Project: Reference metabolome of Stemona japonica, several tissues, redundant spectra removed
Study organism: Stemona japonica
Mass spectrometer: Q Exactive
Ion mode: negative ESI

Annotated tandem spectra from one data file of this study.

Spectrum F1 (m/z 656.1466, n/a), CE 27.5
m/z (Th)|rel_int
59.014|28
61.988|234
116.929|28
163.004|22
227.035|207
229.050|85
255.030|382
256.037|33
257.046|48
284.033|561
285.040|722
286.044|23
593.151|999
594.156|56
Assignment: Precursor ion composition C27H30NO18-; no structure assigned.
Fragment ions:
- 227.035: C13H7O4-
- 229.050: C13H9O4-
- 257.046: C14H9O5-
- 284.033: C15H8O6-•
- 285.040: C15H9O6-

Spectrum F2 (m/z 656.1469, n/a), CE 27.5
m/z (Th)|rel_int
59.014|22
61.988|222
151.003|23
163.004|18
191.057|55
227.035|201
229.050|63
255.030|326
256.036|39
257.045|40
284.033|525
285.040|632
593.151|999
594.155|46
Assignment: Precursor ion composition C27H30NO18-; no structure assigned.
Fragment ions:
- 191.057: C7H11O6-
- 227.035: C13H7O4-
- 229.050: C13H9O4-
- 257.045: C14H9O5-
- 284.033: C15H8O6-•
- 285.040: C15H9O6-

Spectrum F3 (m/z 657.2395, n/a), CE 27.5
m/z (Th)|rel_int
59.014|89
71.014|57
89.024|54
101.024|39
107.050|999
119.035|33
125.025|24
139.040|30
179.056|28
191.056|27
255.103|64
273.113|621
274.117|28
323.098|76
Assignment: Tentative composition C30H41O16-.
Fragment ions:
- 59.014: C2H3O2-
- 71.014: C3H3O2-
- 89.024: C3H5O3-
- 107.050: C7H7O-
- 255.103: C16H15O3-
- 273.113: C16H17O4-
- 323.098: C12H19O10-

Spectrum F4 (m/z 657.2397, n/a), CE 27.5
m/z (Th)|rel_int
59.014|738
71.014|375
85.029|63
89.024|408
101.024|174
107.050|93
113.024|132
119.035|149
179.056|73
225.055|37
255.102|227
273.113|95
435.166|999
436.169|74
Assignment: The ion is C30H41O16-.
Fragment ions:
- 59.014: C2H3O2-
- 71.014: C3H3O2-
- 85.029: C4H5O2-
- 89.024: C3H5O3-
- 101.024: C4H5O3-
- 107.050: C7H7O-
- 113.024: C5H5O3-
- 119.035: C4H7O4-
- 179.056: C6H11O6-
- 255.102: C16H15O3-
- 273.113: C16H17O4-
- 435.166: C22H27O9-

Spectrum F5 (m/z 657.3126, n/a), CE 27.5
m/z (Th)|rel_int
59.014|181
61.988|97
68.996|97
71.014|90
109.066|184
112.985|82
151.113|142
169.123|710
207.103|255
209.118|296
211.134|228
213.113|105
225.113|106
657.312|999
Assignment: The ion is C32H49O14-.
Fragment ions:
- 59.014: C2H3O2-
- 71.014: C3H3O2-
- 109.066: C7H9O-
- 151.113: C10H15O-
- 169.123: C10H17O2-
- 207.103: C12H15O3-
- 209.118: C12H17O3-
- 211.134: C12H19O3-
- 213.113: C11H17O4-
- 225.113: C12H17O4-
- 657.312: C32H49O14- precursor
